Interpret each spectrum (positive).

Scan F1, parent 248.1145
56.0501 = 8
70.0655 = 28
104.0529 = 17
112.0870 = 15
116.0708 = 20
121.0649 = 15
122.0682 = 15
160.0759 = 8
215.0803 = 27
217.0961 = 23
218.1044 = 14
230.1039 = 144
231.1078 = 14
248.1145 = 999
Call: Level 4: C11H13N5O2 | [M+H]+. It comes off at 47 s.
Assigned peaks: 248.1145 = C11H14N5O2+ precursor | 230.1039 = C11H12N5O+ (H2O lost) | 218.1044 = C10H12N5O+ (CH2O lost) | 217.0961 = C10H11N5O+• | 215.0803 = C10H9N5O+• | 121.0649 = C8H9O+ (C3H5N5O lost) | 116.0708 = C5H10NO2+ (C6H4N4 lost) | 112.0870 = C5H10N3+ (C6H4N2O2 lost) | 70.0655 = C4H8N+ (C7H6N4O2 lost) | 56.0501 = C3H6N+ (C8H8N4O2 lost)

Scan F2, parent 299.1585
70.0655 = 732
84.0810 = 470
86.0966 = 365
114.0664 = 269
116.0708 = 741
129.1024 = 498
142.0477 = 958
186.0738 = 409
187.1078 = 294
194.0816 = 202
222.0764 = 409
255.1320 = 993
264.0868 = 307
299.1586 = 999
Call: Likely formula C12H24N2O5 ([M+Na]+, ion C12H24N2NaO5+). Class: Carboxylic acids and derivatives. This ion alone may not settle the call. Estimated probability 0.92. It comes off at 48 s.
Assigned peaks: 299.1586 = C12H24N2NaO5+ precursor | 255.1320 = C10H20N2NaO4+ (C2H4O lost) | 194.0816 = C10H12NO3+ (C2H12NNaO2 lost) | 187.1078 = C8H15N2O3+ (C4H9NaO2 lost) | 186.0738 = C6H13NNaO4+ (C6H11NO lost) | 142.0477 = C4H9NNaO3+ (C8H15NO2 lost) | 129.1024 = C6H13N2O+ (C6H11NaO4 lost) | 116.0708 = C5H10NO2+ (C7H14NNaO3 lost) | 86.0966 = C5H12N+ | 84.0810 = C5H10N+ | 70.0655 = C4H8N+

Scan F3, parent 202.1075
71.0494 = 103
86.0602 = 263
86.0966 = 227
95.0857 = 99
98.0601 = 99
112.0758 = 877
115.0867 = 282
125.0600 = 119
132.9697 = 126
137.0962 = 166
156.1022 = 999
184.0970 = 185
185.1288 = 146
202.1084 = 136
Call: The ion is C9H16NO4+. Class: Carboxylic acids and derivatives. Estimated probability 1.00. It comes off at 51 s.
Assigned peaks: 202.1084 = C9H16NO4+ precursor | 184.0970 = C9H14NO3+ (H2O lost) | 156.1022 = C8H14NO2+ (CH2O2 lost) | 125.0600 = C7H9O2+ (C2H7NO2 lost) | 112.0758 = C6H10NO+ (C3H6O3 lost) | 98.0601 = C5H8NO+ (C4H8O3 lost) | 95.0857 = C7H11+ (C2H5NO4 lost) | 86.0966 = C5H12N+ (C4H4O4 lost) | 86.0602 = C4H8NO+ (C5H8O3 lost) | 71.0494 = C4H7O+ (C5H9NO3 lost)

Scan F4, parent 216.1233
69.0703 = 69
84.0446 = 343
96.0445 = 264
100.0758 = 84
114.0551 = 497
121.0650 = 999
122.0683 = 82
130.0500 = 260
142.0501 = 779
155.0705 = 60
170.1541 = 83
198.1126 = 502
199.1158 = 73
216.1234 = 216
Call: Likely formula C10H17NO4 ([M+H]+, ion C10H18NO4+). Estimated probability 0.97. It comes off at 53 s.
Assigned peaks: 216.1234 = C10H18NO4+ precursor | 198.1126 = C10H16NO3+ (H2O lost) | 155.0705 = C8H11O3+ (C2H7NO lost) | 142.0501 = C6H8NO3+ (C4H10O lost) | 130.0500 = C5H8NO3+ (C5H10O lost) | 121.0650 = C8H9O+ (C2H9NO3 lost) | 114.0551 = C5H8NO2+ (C5H10O2 lost) | 100.0758 = C5H10NO+ (C5H8O3 lost) | 96.0445 = C5H6NO+ (C5H12O3 lost) | 84.0446 = C4H6NO+ (C6H12O3 lost) | 69.0703 = C5H9+ (C5H9NO4 lost)
Chance of each structure for C10H17NO4 [M+H]+: 42% CC(C)(O)CCN1C(=O)CCC1C(=O)O | 58% none of these

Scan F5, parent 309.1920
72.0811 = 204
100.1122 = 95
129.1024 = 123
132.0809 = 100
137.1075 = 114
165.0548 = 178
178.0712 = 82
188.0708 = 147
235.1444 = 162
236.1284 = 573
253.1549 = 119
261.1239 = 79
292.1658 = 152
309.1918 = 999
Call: Formula C15H24N4O3 ([M+H]+), rings plus double bonds: 6. No structure assigned. It comes off at 51 s.
Assigned peaks: 309.1918 = C15H25N4O3+ precursor | 292.1658 = C15H22N3O3+ (NH3 lost) | 253.1549 = C13H21N2O3+ (C2H4N2 lost) | 236.1284 = C13H18NO3+ (C2H7N3 lost) | 235.1444 = C13H19N2O2+ (C2H6N2O lost) | 165.0548 = C9H9O3+ (C6H16N4 lost) | 137.1075 = C8H13N2+ (C7H12N2O3 lost) | 132.0809 = C9H10N+ (C6H15N3O3 lost) | 129.1024 = C6H13N2O+ (C9H12N2O2 lost) | 100.1122 = C6H14N+ | 72.0811 = C4H10N+

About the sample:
Organism: Mus musculus
Acquired on: Q Exactive
Method: C18 positive mode DDA Q Exactive
Material: feces
Dataset: Maternal Infant Mouse Antibiotics
